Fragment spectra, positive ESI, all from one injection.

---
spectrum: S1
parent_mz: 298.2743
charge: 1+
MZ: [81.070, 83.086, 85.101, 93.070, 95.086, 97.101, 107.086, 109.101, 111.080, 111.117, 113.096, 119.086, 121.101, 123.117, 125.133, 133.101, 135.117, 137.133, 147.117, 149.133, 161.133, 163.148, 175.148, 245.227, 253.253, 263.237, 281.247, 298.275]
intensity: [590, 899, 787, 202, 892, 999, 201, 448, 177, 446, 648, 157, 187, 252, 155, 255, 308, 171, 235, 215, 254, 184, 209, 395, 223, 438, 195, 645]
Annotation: Composition C18H36NO2+; not identified further. Likely class: Fatty Acyls. Retention 10.3 min.
Fragment ions: 81.070 = C6H9+ | 83.086 = C6H11+ | 85.101 = C6H13+ | 93.070 = C7H9+ | 95.086 = C7H11+ | 97.101 = C7H13+ | 107.086 = C8H11+ | 109.101 = C8H13+ | 111.080 = C7H11O+ | 111.117 = C8H15+ | 113.096 = C7H13O+ | 119.086 = C9H11+ | 123.117 = C9H15+ | 125.133 = C9H17+ | 135.117 = C10H15+ | 137.133 = C10H17+ | 147.117 = C11H15+ | 149.133 = C11H17+ | 161.133 = C12H17+ | 163.148 = C12H19+ | 245.227 = C18H29+ | 253.253 = C17H33O+ | 263.237 = C18H31O+ | 281.247 = C18H33O2+ | 298.275 = precursor

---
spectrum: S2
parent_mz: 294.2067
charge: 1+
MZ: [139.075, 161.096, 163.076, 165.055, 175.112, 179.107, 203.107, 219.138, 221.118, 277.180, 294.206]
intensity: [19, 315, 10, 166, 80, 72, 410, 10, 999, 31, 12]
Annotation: Composition C17H28NO3+; not identified further. Likely class: Benzene and substituted derivatives. Retention 10.3 min.
Fragment ions: 161.096 = C11H13O+ | 165.055 = C9H9O3+ | 175.112 = C12H15O+ | 179.107 = C11H15O2+ | 221.118 = C13H17O3+ | 294.206 = precursor

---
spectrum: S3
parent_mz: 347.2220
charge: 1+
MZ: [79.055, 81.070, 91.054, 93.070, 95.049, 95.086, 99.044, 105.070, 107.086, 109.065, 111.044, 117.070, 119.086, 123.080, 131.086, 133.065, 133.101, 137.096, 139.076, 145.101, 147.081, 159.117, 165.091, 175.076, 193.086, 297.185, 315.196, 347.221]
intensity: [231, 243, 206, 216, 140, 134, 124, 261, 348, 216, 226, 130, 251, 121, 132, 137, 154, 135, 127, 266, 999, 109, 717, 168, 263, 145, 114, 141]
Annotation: C21H31O4+; most likely C21H30O4 as [M+H]+. No structure assigned. Retention 10.4 min.
Fragment ions: 79.055 = C6H7+ | 81.070 = C6H9+ | 91.054 = C7H7+ | 93.070 = C7H9+ | 95.049 = C6H7O+ | 95.086 = C7H11+ | 99.044 = C5H7O2+ | 105.070 = C8H9+ | 107.086 = C8H11+ | 109.065 = C7H9O+ | 111.044 = C6H7O2+ | 117.070 = C9H9+ | 119.086 = C9H11+ | 123.080 = C8H11O+ | 131.086 = C10H11+ | 133.065 = C9H9O+ | 137.096 = C9H13O+ | 139.076 = C8H11O2+ | 147.081 = C10H11O+ | 159.117 = C12H15+ | 165.091 = C10H13O2+ | 175.076 = C11H11O2+ | 193.086 = C11H13O3+ | 297.185 = C20H25O2+ | 315.196 = C20H27O3+ | 347.221 = precursor

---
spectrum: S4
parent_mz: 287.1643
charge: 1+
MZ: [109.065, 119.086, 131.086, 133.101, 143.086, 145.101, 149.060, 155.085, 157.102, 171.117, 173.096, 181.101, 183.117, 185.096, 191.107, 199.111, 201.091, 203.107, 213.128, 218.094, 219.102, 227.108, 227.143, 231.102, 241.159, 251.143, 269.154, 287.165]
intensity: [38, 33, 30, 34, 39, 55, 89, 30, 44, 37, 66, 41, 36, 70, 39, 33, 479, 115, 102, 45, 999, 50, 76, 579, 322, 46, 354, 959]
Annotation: Composition C18H23O3+; not identified further. Retention 10.4 min.
Fragment ions: 149.060 = C9H9O2+ | 157.102 = C12H13+ | 173.096 = C12H13O+ | 181.101 = C14H13+ | 185.096 = C13H13O+ | 201.091 = C13H13O2+ | 203.107 = C13H15O2+ | 213.128 = C15H17O+ | 219.102 = C13H15O3+ | 227.108 = C15H15O2+ | 227.143 = C16H19O+ | 231.102 = C14H15O3+ | 241.159 = C17H21O+ | 251.143 = C18H19O+ | 269.154 = C18H21O2+ | 287.165 = precursor

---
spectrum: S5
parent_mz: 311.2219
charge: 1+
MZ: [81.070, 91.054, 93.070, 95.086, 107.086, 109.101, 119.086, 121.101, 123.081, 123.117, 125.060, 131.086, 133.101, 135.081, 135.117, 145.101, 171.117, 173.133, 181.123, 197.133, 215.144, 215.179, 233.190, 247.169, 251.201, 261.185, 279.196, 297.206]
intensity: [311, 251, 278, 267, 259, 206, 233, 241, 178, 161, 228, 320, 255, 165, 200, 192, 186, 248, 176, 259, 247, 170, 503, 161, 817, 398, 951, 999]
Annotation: Composition C18H31O4+; not identified further. Retention 10.4 min.
Fragment ions: 81.070 = C6H9+ | 91.054 = C7H7+ | 93.070 = C7H9+ | 95.086 = C7H11+ | 107.086 = C8H11+ | 109.101 = C8H13+ | 119.086 = C9H11+ | 123.081 = C8H11O+ | 123.117 = C9H15+ | 125.060 = C7H9O2+ | 131.086 = C10H11+ | 135.081 = C9H11O+ | 135.117 = C10H15+ | 171.117 = C13H15+ | 181.123 = C11H17O2+ | 197.133 = C15H17+ | 215.144 = C15H19O+ | 215.179 = C16H23+ | 233.190 = C16H25O+ | 247.169 = C16H23O2+ | 251.201 = C16H27O2+ | 261.185 = C17H25O2+ | 279.196 = C17H27O3+ | 297.206 = C17H29O4+

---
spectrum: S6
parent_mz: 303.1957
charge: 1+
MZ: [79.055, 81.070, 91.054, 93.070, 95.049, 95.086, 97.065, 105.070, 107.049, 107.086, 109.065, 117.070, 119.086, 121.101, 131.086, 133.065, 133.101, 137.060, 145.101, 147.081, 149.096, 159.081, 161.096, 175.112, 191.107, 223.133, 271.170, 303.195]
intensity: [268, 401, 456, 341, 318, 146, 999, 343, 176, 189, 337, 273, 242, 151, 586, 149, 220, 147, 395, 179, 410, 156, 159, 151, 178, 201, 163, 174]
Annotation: Composition C19H27O3+; not identified further. Retention 10.4 min.
Fragment ions: 79.055 = C6H7+ | 81.070 = C6H9+ | 91.054 = C7H7+ | 93.070 = C7H9+ | 95.049 = C6H7O+ | 95.086 = C7H11+ | 97.065 = C6H9O+ | 105.070 = C8H9+ | 107.049 = C7H7O+ | 107.086 = C8H11+ | 109.065 = C7H9O+ | 117.070 = C9H9+ | 119.086 = C9H11+ | 131.086 = C10H11+ | 133.065 = C9H9O+ | 137.060 = C8H9O2+ | 147.081 = C10H11O+ | 149.096 = C10H13O+ | 159.081 = C11H11O+ | 161.096 = C11H13O+ | 175.112 = C12H15O+ | 191.107 = C12H15O2+ | 223.133 = C13H19O3+ | 271.170 = C18H23O2+ | 303.195 = precursor

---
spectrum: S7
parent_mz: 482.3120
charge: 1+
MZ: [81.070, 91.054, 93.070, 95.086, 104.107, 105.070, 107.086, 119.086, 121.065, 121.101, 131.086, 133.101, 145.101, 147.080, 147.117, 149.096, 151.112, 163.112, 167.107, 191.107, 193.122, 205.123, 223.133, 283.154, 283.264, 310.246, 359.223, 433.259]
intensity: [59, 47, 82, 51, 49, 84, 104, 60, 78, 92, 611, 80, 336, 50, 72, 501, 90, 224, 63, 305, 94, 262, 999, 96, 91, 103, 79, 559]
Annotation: C26H44NO7+; most likely C26H40O7 as [M+NH4]+. No structure assigned. Likely class: Fatty Acyls. Retention 10.4 min.
Fragment ions: 81.070 = C6H9+ | 91.054 = C7H7+ | 93.070 = C7H9+ | 95.086 = C7H11+ | 105.070 = C8H9+ | 107.086 = C8H11+ | 119.086 = C9H11+ | 121.065 = C8H9O+ | 131.086 = C10H11+ | 147.080 = C10H11O+ | 147.117 = C11H15+ | 149.096 = C10H13O+ | 151.112 = C10H15O+ | 163.112 = C11H15O+ | 167.107 = C10H15O2+ | 191.107 = C12H15O2+ | 193.122 = C12H17O2+ | 205.123 = C13H17O2+ | 223.133 = C13H19O3+ | 283.154 = C15H23O5+ | 283.264 = C18H35O2+ | 433.259 = C25H37O6+

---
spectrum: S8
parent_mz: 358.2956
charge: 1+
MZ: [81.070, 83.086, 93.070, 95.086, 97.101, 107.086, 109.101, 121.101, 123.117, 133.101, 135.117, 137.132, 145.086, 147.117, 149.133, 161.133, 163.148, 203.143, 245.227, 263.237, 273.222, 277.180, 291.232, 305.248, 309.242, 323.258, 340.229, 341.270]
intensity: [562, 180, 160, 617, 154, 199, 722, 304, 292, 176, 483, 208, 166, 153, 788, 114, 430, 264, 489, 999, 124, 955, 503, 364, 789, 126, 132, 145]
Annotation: C20H40NO4+; most likely C20H36O4 as [M+NH4]+. No structure assigned. Retention 10.4 min.
Fragment ions: 81.070 = C6H9+ | 83.086 = C6H11+ | 93.070 = C7H9+ | 95.086 = C7H11+ | 97.101 = C7H13+ | 107.086 = C8H11+ | 109.101 = C8H13+ | 123.117 = C9H15+ | 135.117 = C10H15+ | 137.132 = C10H17+ | 147.117 = C11H15+ | 149.133 = C11H17+ | 161.133 = C12H17+ | 163.148 = C12H19+ | 245.227 = C18H29+ | 263.237 = C18H31O+ | 273.222 = C19H29O+ | 291.232 = C19H31O2+ | 305.248 = C20H33O2+ | 309.242 = C19H33O3+ | 323.258 = C20H35O3+ | 341.270 = C20H37O4+

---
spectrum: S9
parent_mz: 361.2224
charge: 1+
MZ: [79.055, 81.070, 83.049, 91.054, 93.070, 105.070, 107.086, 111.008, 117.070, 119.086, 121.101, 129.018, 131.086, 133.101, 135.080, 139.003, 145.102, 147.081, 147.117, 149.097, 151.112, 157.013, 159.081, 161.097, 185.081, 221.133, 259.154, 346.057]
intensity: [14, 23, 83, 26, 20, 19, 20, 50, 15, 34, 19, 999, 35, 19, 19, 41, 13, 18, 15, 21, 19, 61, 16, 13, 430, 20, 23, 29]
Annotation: Tributyl citrate, CCCCOC(=O)CC(O)(CC(=O)OCCCC)C(=O)OCCCC or a close isomer (C18H32O7, [M+H]+). Likely class: Carboxylic acids and derivatives. Retention 10.4 min.
Fragment ions: 83.049 = C5H7O+ | 111.008 = C5H3O3+ | 129.018 = C5H5O4+ | 157.013 = C6H5O5+ | 185.081 = C9H13O4+
Candidates for C18H32O7 [M+H]+, with the chance of each: 0.29 Tributyl citrate, CCCCOC(=O)CC(O)(CC(=O)OCCCC)C(=O)OCCCC | 0.04 tris(2-methylpropyl) 2-hydroxypropane-1,2,3-tricarboxylate, CC(C)COC(=O)CC(O)(CC(=O)OCC(C)C)C(=O)OCC(C)C | 0.67 none of these

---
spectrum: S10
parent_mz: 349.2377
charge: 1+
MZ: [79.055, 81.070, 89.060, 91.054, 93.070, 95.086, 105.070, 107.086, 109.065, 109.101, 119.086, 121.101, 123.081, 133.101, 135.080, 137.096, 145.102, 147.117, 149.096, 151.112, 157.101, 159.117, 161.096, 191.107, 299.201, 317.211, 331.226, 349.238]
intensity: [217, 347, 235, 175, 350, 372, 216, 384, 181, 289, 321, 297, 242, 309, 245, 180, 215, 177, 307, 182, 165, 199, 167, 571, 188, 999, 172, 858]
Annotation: Composition C21H33O4+; not identified further. Retention 10.5 min.
Fragment ions: 79.055 = C6H7+ | 81.070 = C6H9+ | 91.054 = C7H7+ | 93.070 = C7H9+ | 95.086 = C7H11+ | 105.070 = C8H9+ | 107.086 = C8H11+ | 109.065 = C7H9O+ | 109.101 = C8H13+ | 119.086 = C9H11+ | 123.081 = C8H11O+ | 135.080 = C9H11O+ | 137.096 = C9H13O+ | 147.117 = C11H15+ | 149.096 = C10H13O+ | 151.112 = C10H15O+ | 157.101 = C12H13+ | 159.117 = C12H15+ | 161.096 = C11H13O+ | 191.107 = C12H15O2+ | 299.201 = C20H27O2+ | 317.211 = C20H29O3+ | 331.226 = C21H31O3+ | 349.238 = precursor

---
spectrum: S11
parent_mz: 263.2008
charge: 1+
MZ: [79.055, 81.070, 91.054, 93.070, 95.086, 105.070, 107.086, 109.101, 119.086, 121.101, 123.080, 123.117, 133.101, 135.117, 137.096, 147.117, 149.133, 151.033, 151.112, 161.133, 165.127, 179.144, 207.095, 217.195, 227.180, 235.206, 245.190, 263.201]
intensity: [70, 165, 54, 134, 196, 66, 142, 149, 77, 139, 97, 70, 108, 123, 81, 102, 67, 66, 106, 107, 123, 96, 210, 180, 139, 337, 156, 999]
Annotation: Composition C17H27O2+; not identified further. Retention 10.5 min.
Fragment ions: 79.055 = C6H7+ | 81.070 = C6H9+ | 91.054 = C7H7+ | 93.070 = C7H9+ | 95.086 = C7H11+ | 105.070 = C8H9+ | 107.086 = C8H11+ | 109.101 = C8H13+ | 119.086 = C9H11+ | 123.080 = C8H11O+ | 123.117 = C9H15+ | 135.117 = C10H15+ | 137.096 = C9H13O+ | 147.117 = C11H15+ | 149.133 = C11H17+ | 151.112 = C10H15O+ | 161.133 = C12H17+ | 165.127 = C11H17O+ | 179.144 = C12H19O+ | 217.195 = C16H25+ | 227.180 = C17H23+ | 235.206 = C16H27O+ | 245.190 = C17H25O+ | 263.201 = precursor

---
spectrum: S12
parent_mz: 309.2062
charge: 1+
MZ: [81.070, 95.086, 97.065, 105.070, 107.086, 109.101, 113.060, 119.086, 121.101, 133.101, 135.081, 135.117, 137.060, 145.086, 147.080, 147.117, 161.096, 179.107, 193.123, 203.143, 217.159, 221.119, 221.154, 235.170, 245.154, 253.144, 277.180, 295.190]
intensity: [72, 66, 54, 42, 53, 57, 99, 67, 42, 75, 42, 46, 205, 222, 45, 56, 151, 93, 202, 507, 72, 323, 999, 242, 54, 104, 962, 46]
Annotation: Composition C18H29O4+; not identified further. Retention 10.5 min.
Fragment ions: 81.070 = C6H9+ | 95.086 = C7H11+ | 97.065 = C6H9O+ | 105.070 = C8H9+ | 107.086 = C8H11+ | 109.101 = C8H13+ | 113.060 = C6H9O2+ | 119.086 = C9H11+ | 135.081 = C9H11O+ | 135.117 = C10H15+ | 137.060 = C8H9O2+ | 147.080 = C10H11O+ | 147.117 = C11H15+ | 161.096 = C11H13O+ | 179.107 = C11H15O2+ | 193.123 = C12H17O2+ | 203.143 = C14H19O+ | 217.159 = C15H21O+ | 221.154 = C14H21O2+ | 235.170 = C15H23O2+ | 245.154 = C16H21O2+ | 253.144 = C14H21O4+ | 277.180 = C17H25O3+ | 295.190 = C17H27O4+

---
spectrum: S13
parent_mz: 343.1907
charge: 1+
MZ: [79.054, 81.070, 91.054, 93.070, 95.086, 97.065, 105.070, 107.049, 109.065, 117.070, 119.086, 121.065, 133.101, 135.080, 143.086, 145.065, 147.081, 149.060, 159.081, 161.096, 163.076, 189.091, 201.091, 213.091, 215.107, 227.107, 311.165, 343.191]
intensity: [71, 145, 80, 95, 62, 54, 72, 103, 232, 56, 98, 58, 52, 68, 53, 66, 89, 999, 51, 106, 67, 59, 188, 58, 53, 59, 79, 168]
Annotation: Composition C21H27O4+; not identified further. Retention 10.5 min.
Fragment ions: 79.054 = C6H7+ | 81.070 = C6H9+ | 91.054 = C7H7+ | 93.070 = C7H9+ | 95.086 = C7H11+ | 97.065 = C6H9O+ | 105.070 = C8H9+ | 107.049 = C7H7O+ | 109.065 = C7H9O+ | 117.070 = C9H9+ | 119.086 = C9H11+ | 121.065 = C8H9O+ | 135.080 = C9H11O+ | 143.086 = C11H11+ | 145.065 = C10H9O+ | 147.081 = C10H11O+ | 149.060 = C9H9O2+ | 159.081 = C11H11O+ | 161.096 = C11H13O+ | 163.076 = C10H11O2+ | 189.091 = C12H13O2+ | 201.091 = C13H13O2+ | 213.091 = C14H13O2+ | 215.107 = C14H15O2+ | 227.107 = C15H15O2+ | 311.165 = C20H23O3+ | 343.191 = precursor

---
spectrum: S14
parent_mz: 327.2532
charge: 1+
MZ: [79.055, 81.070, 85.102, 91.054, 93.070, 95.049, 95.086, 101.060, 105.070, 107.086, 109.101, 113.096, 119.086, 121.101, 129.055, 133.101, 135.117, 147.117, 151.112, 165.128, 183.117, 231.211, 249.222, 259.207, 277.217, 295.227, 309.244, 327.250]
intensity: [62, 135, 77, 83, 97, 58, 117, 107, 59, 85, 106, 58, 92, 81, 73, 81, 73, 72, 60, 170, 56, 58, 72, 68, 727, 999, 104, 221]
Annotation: C19H35O4+; most likely C19H34O4 as [M+H]+. No structure assigned. Likely class: Fatty Acyls. Retention 10.5 min.
Fragment ions: 79.055 = C6H7+ | 81.070 = C6H9+ | 85.102 = C6H13+ | 91.054 = C7H7+ | 93.070 = C7H9+ | 95.049 = C6H7O+ | 95.086 = C7H11+ | 101.060 = C5H9O2+ | 105.070 = C8H9+ | 107.086 = C8H11+ | 109.101 = C8H13+ | 113.096 = C7H13O+ | 119.086 = C9H11+ | 129.055 = C6H9O3+ | 135.117 = C10H15+ | 147.117 = C11H15+ | 151.112 = C10H15O+ | 165.128 = C11H17O+ | 231.211 = C17H27+ | 249.222 = C17H29O+ | 277.217 = C18H29O2+ | 295.227 = C18H31O3+ | 327.250 = precursor
Candidates for C19H34O4 [M+H]+, with the chance of each: 0.22 methyl 9,12-dioxooctadecanoate, CCCCCCC(=O)CCC(=O)CCCCCCCC(=O)OC | 0.03 methyl 8,11-dioxooctadecanoate, CCCCCCCC(=O)CCC(=O)CCCCCCC(=O)OC | 0.75 none of these

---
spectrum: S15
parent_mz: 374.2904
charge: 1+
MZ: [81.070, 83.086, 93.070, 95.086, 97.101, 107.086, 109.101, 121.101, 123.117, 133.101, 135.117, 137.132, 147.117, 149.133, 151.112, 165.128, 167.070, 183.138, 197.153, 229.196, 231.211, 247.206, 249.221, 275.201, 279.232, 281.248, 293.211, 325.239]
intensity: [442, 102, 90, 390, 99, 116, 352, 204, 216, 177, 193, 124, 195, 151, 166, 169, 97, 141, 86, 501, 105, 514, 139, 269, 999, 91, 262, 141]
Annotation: C20H40NO5+; most likely C20H36O5 as [M+NH4]+. No structure assigned. Retention 10.5 min.
Fragment ions: 81.070 = C6H9+ | 83.086 = C6H11+ | 93.070 = C7H9+ | 95.086 = C7H11+ | 97.101 = C7H13+ | 107.086 = C8H11+ | 109.101 = C8H13+ | 123.117 = C9H15+ | 135.117 = C10H15+ | 137.132 = C10H17+ | 147.117 = C11H15+ | 149.133 = C11H17+ | 151.112 = C10H15O+ | 165.128 = C11H17O+ | 167.070 = C9H11O3+ | 183.138 = C11H19O2+ | 197.153 = C12H21O2+ | 229.196 = C17H25+ | 231.211 = C17H27+ | 247.206 = C17H27O+ | 249.221 = C17H29O+ | 275.201 = C18H27O2+ | 279.232 = C18H31O2+ | 281.248 = C18H33O2+ | 293.211 = C18H29O3+

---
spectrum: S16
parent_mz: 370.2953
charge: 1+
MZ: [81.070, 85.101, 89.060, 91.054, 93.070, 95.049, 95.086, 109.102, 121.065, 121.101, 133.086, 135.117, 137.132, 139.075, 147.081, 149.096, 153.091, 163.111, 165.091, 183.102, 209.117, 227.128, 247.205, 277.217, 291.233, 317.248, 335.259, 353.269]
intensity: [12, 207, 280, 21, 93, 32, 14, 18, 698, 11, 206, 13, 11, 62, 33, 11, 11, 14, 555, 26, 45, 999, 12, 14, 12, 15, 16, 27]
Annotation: C21H40NO4+; most likely C21H36O4 as [M+NH4]+. No structure assigned. Likely class: Phenol ethers. Retention 10.6 min.
Fragment ions: 85.101 = C6H13+ | 93.070 = C7H9+ | 121.065 = C8H9O+ | 139.075 = C8H11O2+ | 165.091 = C10H13O2+ | 227.128 = C12H19O4+
Candidates for C21H36O4 [M+NH4]+, with the chance of each: 0.29 CCCCCCC(C)(C)c1ccc(OCCOCCOCCO)cc1 | 0.71 none of these

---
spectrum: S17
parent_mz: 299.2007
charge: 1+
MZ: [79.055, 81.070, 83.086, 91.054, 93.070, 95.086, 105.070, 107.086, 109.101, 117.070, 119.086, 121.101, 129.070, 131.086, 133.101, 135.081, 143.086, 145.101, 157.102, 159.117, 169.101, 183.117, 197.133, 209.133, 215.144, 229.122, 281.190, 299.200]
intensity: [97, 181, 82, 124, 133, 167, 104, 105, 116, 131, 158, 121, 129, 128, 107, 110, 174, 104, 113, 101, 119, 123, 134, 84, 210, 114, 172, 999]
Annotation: Composition C20H27O2+; not identified further. Retention 10.6 min.
Fragment ions: 79.055 = C6H7+ | 81.070 = C6H9+ | 83.086 = C6H11+ | 91.054 = C7H7+ | 93.070 = C7H9+ | 95.086 = C7H11+ | 105.070 = C8H9+ | 107.086 = C8H11+ | 109.101 = C8H13+ | 117.070 = C9H9+ | 119.086 = C9H11+ | 129.070 = C10H9+ | 131.086 = C10H11+ | 135.081 = C9H11O+ | 143.086 = C11H11+ | 157.102 = C12H13+ | 159.117 = C12H15+ | 169.101 = C13H13+ | 183.117 = C14H15+ | 197.133 = C15H17+ | 209.133 = C16H17+ | 215.144 = C15H19O+ | 229.122 = C15H17O2+ | 281.190 = C20H25O+ | 299.200 = precursor

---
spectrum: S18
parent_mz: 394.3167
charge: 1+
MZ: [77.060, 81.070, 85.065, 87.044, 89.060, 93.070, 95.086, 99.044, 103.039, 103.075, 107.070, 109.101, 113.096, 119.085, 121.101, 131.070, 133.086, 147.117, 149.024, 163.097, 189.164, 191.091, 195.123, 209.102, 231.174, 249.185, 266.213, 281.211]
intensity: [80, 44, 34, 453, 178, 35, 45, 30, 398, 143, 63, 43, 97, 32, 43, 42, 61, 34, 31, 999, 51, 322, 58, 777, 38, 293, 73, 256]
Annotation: C20H44NO6+; most likely C20H40O6 as [M+NH4]+. No structure assigned. Retention 10.6 min.
Fragment ions: 77.060 = C3H9O2+ | 81.070 = C6H9+ | 87.044 = C4H7O2+ | 89.060 = C4H9O2+ | 95.086 = C7H11+ | 103.039 = C4H7O3+ | 103.075 = C5H11O2+ | 107.070 = C4H11O3+ | 109.101 = C8H13+ | 113.096 = C7H13O+ | 131.070 = C6H11O3+ | 163.097 = C7H15O4+ | 189.164 = C14H21+ | 191.091 = C8H15O5+ | 195.123 = C8H19O5+ | 209.102 = C8H17O6+ | 281.211 = C17H29O3+

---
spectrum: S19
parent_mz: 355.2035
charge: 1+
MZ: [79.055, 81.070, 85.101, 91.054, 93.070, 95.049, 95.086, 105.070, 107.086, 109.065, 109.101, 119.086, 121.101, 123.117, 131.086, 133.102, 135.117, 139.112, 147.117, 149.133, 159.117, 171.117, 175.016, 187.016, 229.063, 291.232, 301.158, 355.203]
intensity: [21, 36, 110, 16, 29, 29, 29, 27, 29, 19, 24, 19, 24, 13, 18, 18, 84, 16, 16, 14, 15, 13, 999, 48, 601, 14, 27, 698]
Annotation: C19H32O4P+; most likely C19H31O4P as [M+H]+. No structure assigned. Likely class: Organic phosphoric acids and derivatives. Retention 10.6 min.
Fragment ions: 85.101 = C6H13+ | 135.117 = C10H15+ | 175.016 = C6H8O4P+ | 187.016 = C7H8O4P+ | 229.063 = C10H14O4P+ | 355.203 = precursor

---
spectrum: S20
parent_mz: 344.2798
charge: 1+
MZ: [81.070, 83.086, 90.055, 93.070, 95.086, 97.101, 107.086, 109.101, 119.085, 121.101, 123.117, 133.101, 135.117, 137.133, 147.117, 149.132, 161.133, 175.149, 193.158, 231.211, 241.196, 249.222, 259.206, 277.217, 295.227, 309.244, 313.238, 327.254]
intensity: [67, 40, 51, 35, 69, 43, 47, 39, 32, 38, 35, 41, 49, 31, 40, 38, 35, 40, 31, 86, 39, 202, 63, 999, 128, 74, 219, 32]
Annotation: Composition C19H38NO4+; not identified further. Retention 10.6 min.
Fragment ions: 81.070 = C6H9+ | 95.086 = C7H11+ | 97.101 = C7H13+ | 107.086 = C8H11+ | 135.117 = C10H15+ | 175.149 = C13H19+ | 231.211 = C17H27+ | 249.222 = C17H29O+ | 259.206 = C18H27O+ | 277.217 = C18H29O2+ | 295.227 = C18H31O3+ | 309.244 = C19H33O3+ | 313.238 = C18H33O4+

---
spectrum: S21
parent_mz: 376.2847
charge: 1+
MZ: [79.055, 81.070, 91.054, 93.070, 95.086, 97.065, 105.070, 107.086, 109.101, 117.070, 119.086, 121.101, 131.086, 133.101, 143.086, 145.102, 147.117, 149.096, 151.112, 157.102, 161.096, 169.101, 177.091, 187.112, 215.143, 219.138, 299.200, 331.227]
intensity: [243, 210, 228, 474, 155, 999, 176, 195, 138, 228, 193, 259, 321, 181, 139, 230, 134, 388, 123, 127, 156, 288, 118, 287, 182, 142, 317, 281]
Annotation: Composition C23H38NO3+; not identified further. Retention 10.6 min.
Fragment ions: 79.055 = C6H7+ | 81.070 = C6H9+ | 91.054 = C7H7+ | 93.070 = C7H9+ | 95.086 = C7H11+ | 97.065 = C6H9O+ | 105.070 = C8H9+ | 107.086 = C8H11+ | 109.101 = C8H13+ | 117.070 = C9H9+ | 119.086 = C9H11+ | 131.086 = C10H11+ | 143.086 = C11H11+ | 147.117 = C11H15+ | 149.096 = C10H13O+ | 151.112 = C10H15O+ | 157.102 = C12H13+ | 161.096 = C11H13O+ | 169.101 = C13H13+ | 177.091 = C11H13O2+ | 187.112 = C13H15O+ | 215.143 = C15H19O+ | 219.138 = C14H19O2+ | 299.200 = C20H27O2+ | 331.227 = C21H31O3+

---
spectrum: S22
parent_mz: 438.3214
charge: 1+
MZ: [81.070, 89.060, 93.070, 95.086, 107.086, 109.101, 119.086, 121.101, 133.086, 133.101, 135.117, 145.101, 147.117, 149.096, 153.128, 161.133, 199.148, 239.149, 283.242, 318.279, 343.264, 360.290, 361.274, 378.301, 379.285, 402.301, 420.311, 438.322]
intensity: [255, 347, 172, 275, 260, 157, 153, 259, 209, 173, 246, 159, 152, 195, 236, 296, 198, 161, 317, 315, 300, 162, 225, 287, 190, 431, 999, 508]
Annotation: Composition C25H44NO5+; not identified further. Retention 10.6 min.
Fragment ions: 81.070 = C6H9+ | 93.070 = C7H9+ | 95.086 = C7H11+ | 107.086 = C8H11+ | 109.101 = C8H13+ | 119.086 = C9H11+ | 135.117 = C10H15+ | 147.117 = C11H15+ | 149.096 = C10H13O+ | 153.128 = C10H17O+ | 161.133 = C12H17+ | 199.148 = C15H19+ | 318.279 = C21H36NO+ | 343.264 = C23H35O2+ | 360.290 = C23H38NO2+ | 361.274 = C23H37O3+ | 378.301 = C23H40NO3+ | 379.285 = C23H39O4+ | 402.301 = C25H40NO3+ | 420.311 = C25H42NO4+ | 438.322 = precursor

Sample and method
Source given for the study: Ocean Environmental Samples
Acquired on: Q Exactive
Run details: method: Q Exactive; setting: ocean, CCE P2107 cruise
Title: 220420 CCEP2107JA EnvMetabOrbi
